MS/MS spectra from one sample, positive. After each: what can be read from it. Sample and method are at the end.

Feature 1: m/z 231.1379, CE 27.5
Masse 231.1378 Int. 100 <C15H19O2+ (precursor)>;
Masse 69.0342 Int. 73 <C4H5O+>;
Masse 175.0389 Int. 70;
Masse 175.0751 Int. 54 <C11H11O2+ (C4H8 lost)>;
Masse 81.0341 Int. 48 <C5H5O+>;
Masse 85.0290 Int. 41 <C4H5O2+>;
Masse 203.1430 Int. 39 <C14H19O+ (CO lost)>;
Masse 157.1011 Int. 37 <C12H13+ (C3H6O2 lost)>;
Masse 143.0854 Int. 36 <C11H11+ (C4H8O2 lost)>;
Masse 185.1323 Int. 35 <C14H17+ (CH2O2 lost)>;
Masse 81.0705 Int. 28 <C6H9+>;
Masse 147.0439 Int. 27 <C9H7O2+ (C6H12 lost)>;
Masse 95.0860 Int. 27 <C7H11+>;
Masse 105.0702 Int. 27 <C8H9+>;
Masse 91.0547 Int. 25 <C7H7+>;
Masse 97.0288 Int. 25 <C5H5O2+>;
Masse 145.1012 Int. 23 <C11H13+ (C4H6O2 lost)>;
Masse 127.0391 Int. 22;
Masse 119.0857 Int. 22 <C9H11+>;
Masse 103.0547 Int. 22 <C8H7+>;
Masse 87.0082 Int. 19;
Masse 129.0699 Int. 17 <C10H9+>;
Masse 93.0704 Int. 16 <C7H9+>;
Masse 213.1271 Int. 16 <C15H17O+ (H2O lost)>;
Masse 109.0288 Int. 15 <C6H5O2+>;
Masse 99.0446 Int. 14 <C5H7O2+>;
Masse 142.0778 Int. 14 <C11H10+•>;
Masse 117.0700 Int. 13 <C9H9+>
Assignment: The ion is C15H19O2+.

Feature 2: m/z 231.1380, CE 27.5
Masse 231.1378 Int. 100 <C15H19O2+ (precursor)>;
Masse 161.0596 Int. 13 <C10H9O2+ (C5H10 lost)>;
Masse 175.0754 Int. 10 <C11H11O2+ (C4H8 lost)>;
Masse 107.0858 Int. 8 <C8H11+>;
Masse 123.0441 Int. 7 <C7H7O2+>;
Masse 105.0702 Int. 2 <C8H9+>;
Masse 69.0707 Int. 2 <C5H9+>;
Masse 81.0704 Int. 2 <C6H9+>;
Masse 95.0496 Int. 2 <C6H7O+>;
Masse 121.0650 Int. 2 <C8H9O+>;
Masse 216.1143 Int. 2 <C14H16O2+•>;
Masse 147.0803 Int. 2 <C10H11O+ (C5H8O lost)>;
Masse 163.0752 Int. 2 <C10H11O2+ (C5H8 lost)>;
Masse 149.0597 Int. 2 <C9H9O2+ (C6H10 lost)>;
Masse 203.1429 Int. 2 <C14H19O+ (CO lost)>;
Masse 95.0860 Int. 2 <C7H11+>;
Masse 135.0804 Int. 2 <C9H11O+ (C6H8O lost)>;
Masse 55.0550 Int. 1 <C4H7+>;
Masse 79.0549 Int. 1 <C6H7+>;
Masse 91.0549 Int. 1 <C7H7+>;
Masse 93.0705 Int. 1 <C7H9+>;
Masse 109.0651 Int. 1 <C7H9O+>;
Masse 119.0855 Int. 1 <C9H11+>;
Masse 143.0852 Int. 1 <C11H11+ (C4H8O2 lost)>;
Masse 157.1013 Int. 1 <C12H13+ (C3H6O2 lost)>;
Masse 213.1278 Int. 1 <C15H17O+ (H2O lost)>;
Masse 161.0960 Int. 1 <C11H13O+ (C4H6O lost)>;
Masse 125.0598 Int. 1 <C7H9O2+>
Assignment: C15H19O2+; most likely C15H18O2 as [M+H]+. No structure assigned.
Candidates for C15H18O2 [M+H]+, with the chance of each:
- C=C1CCCC2(C)C(=O)c3occ(C)c3CC12 9%
- C=C1CCCC2(C)Cc3occ(C)c3C(=O)C12 (in silico) 7%
- other 84%

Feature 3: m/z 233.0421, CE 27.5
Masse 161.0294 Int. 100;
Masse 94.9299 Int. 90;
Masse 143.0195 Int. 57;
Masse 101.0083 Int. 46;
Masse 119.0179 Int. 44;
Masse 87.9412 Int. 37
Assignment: No confident match or formula.

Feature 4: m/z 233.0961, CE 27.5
Masse 205.1010 Int. 100 <C16H13+ (CO lost)>;
Masse 190.0775 Int. 95 <C15H10+•>;
Masse 233.0958 Int. 87 <C17H13O+ (precursor)>;
Masse 189.0697 Int. 40 <C15H9+ (C2H4O lost)>;
Masse 218.0724 Int. 18 <C16H10O+•>;
Masse 179.0854 Int. 9 <C14H11+ (C3H2O lost)>;
Masse 203.0852 Int. 7 <C16H11+ (CH2O lost)>;
Masse 204.0932 Int. 6;
Masse 206.1050 Int. 3;
Masse 159.0807 Int. 3;
Masse 191.0808 Int. 3;
Masse 202.0770 Int. 3;
Masse 165.0697 Int. 2;
Masse 215.0850 Int. 1;
Masse 178.0621 Int. 1;
Masse 178.0776 Int. 1
Assignment: C17H13O+; most likely C17H12O as [M+H]+. No structure assigned.

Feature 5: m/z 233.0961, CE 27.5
Masse 233.0959 Int. 100 <C17H13O+ (precursor)>;
Masse 190.0776 Int. 70 <C15H10+•>;
Masse 205.1011 Int. 59 <C16H13+ (CO lost)>;
Masse 189.0698 Int. 32 <C15H9+ (C2H4O lost)>;
Masse 218.0725 Int. 15 <C16H10O+•>;
Masse 179.0855 Int. 8 <C14H11+ (C3H2O lost)>;
Masse 203.0854 Int. 6 <C16H11+ (CH2O lost)>;
Masse 204.0934 Int. 4;
Masse 215.0854 Int. 4 <C17H11+ (H2O lost)>;
Masse 202.0774 Int. 3;
Masse 191.0815 Int. 2;
Masse 178.0776 Int. 2;
Masse 206.1039 Int. 2;
Masse 165.0703 Int. 1;
Masse 214.0784 Int. 1;
Masse 215.1425 Int. 1
Assignment: C17H13O+; most likely C17H12O as [M+H]+. No structure assigned.

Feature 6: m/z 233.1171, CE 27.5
Masse 173.0961 Int. 100 <C12H13O+ (C2H4O2 lost)>;
Masse 145.1011 Int. 57 <C11H13+ (C3H4O3 lost)>;
Masse 163.1117 Int. 35 <C11H15O+ (C3H2O2 lost)>;
Masse 187.1117 Int. 31 <C13H15O+ (CH2O2 lost)>;
Masse 159.1168 Int. 31 <C12H15+ (C2H2O3 lost)>;
Masse 233.1170 Int. 30 <C14H17O3+ (precursor)>;
Masse 105.0702 Int. 28 <C8H9+>;
Masse 215.1066 Int. 21 <C14H15O2+ (H2O lost)>;
Masse 131.0856 Int. 19 <C10H11+>;
Masse 117.0702 Int. 17 <C9H9+>;
Masse 91.0547 Int. 17 <C7H7+>;
Masse 205.0647 Int. 16;
Masse 119.0856 Int. 12 <C9H11+>;
Masse 93.0704 Int. 12 <C7H9+>;
Masse 79.0549 Int. 12 <C6H7+>;
Masse 121.0650 Int. 10 <C8H9O+>;
Masse 133.1012 Int. 9 <C10H13+>;
Masse 147.1168 Int. 9 <C11H15+ (C3H2O3 lost)>;
Masse 107.0495 Int. 9 <C7H7O+>;
Masse 67.0550 Int. 9 <C5H7+>;
Masse 81.0706 Int. 8 <C6H9+>;
Masse 187.1475 Int. 8;
Masse 95.0498 Int. 8 <C6H7O+>;
Masse 130.0778 Int. 7;
Masse 121.1015 Int. 7 <C9H13+>;
Masse 143.0853 Int. 7 <C11H11+ (C3H6O3 lost)>;
Masse 107.0859 Int. 7 <C8H11+>;
Masse 169.1009 Int. 6 <C13H13+ (CH2O2 + H2O lost)>
Assignment: The ion is C14H17O3+.

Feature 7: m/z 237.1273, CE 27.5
Masse 237.1272 Int. 100 <C17H17O+ (precursor)>;
Masse 221.0959 Int. 24 <C16H13O+ (CH4 lost)>;
Masse 207.0801 Int. 6 <C15H11O+ (C2H6 lost)>;
Masse 179.0853 Int. 5 <C14H11+ (C3H6O lost)>;
Masse 235.1115 Int. 4;
Masse 195.0804 Int. 4 <C14H11O+ (C3H6 lost)>;
Masse 222.1032 Int. 4;
Masse 193.1012 Int. 3 <C15H13+ (C2H4O lost)>;
Masse 178.0771 Int. 2;
Masse 167.0856 Int. 2 <C13H11+ (C4H6O lost)>;
Masse 194.1092 Int. 1;
Masse 165.0701 Int. 1 <C13H9+ (C4H8O lost)>;
Masse 194.0718 Int. 1;
Masse 181.0650 Int. 1;
Masse 206.0729 Int. 1;
Masse 209.1172 Int. 1;
Masse 55.0186 Int. 1;
Masse 57.0707 Int. 1;
Masse 192.0936 Int. 1;
Masse 203.0857 Int. 1;
Masse 219.1173 Int. 1;
Masse 155.0851 Int. 1;
Masse 181.0490 Int. 1;
Masse 181.1008 Int. 1;
Masse 189.0702 Int. 1;
Masse 191.1064 Int. 1
Assignment: The ion is C17H17O+.

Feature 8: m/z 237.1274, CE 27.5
Masse 237.1272 Int. 100 <C17H17O+ (precursor)>;
Masse 219.1167 Int. 43 <C17H15+ (H2O lost)>;
Masse 179.0854 Int. 36 <C14H11+ (C3H6O lost)>;
Masse 204.0931 Int. 29 <C16H12+•>;
Masse 155.0853 Int. 23 <C12H11+ (C5H6O lost)>;
Masse 203.0853 Int. 20 <C16H11+ (CH6O lost)>;
Masse 194.1089 Int. 18 <C15H14+•>;
Masse 165.0699 Int. 18 <C13H9+ (C4H8O lost)>;
Masse 209.0960 Int. 17 <C15H13O+ (C2H4 lost)>;
Masse 222.1038 Int. 16 <C16H14O+•>;
Masse 208.0881 Int. 16 <C15H12O+•>;
Masse 209.1320 Int. 13 <C16H17+ (CO lost)>;
Masse 189.0698 Int. 11 <C15H9+ (C2H8O lost)>;
Masse 181.1008 Int. 11 <C14H13+ (C3H4O lost)>;
Masse 167.0857 Int. 10 <C13H11+ (C4H6O lost)>;
Masse 180.0930 Int. 10 <C14H12+•>;
Masse 207.0802 Int. 9 <C15H11O+ (C2H6 lost)>;
Masse 166.0777 Int. 9 <C13H10+•>;
Masse 191.0856 Int. 7 <C15H11+ (C2H6O lost)>;
Masse 195.0804 Int. 7 <C14H11O+ (C3H6 lost)>;
Masse 178.0774 Int. 5 <C14H10+•>;
Masse 193.1008 Int. 5 <C15H13+ (C2H4O lost)>;
Masse 194.0724 Int. 4 <C14H10O+•>;
Masse 181.0650 Int. 4 <C13H9O+ (C4H8 lost)>;
Masse 190.0777 Int. 4;
Masse 169.0639 Int. 3;
Masse 202.0772 Int. 3;
Masse 153.0705 Int. 3 <C12H9+ (C5H8O lost)>
Assignment: The ion is C17H17O+.
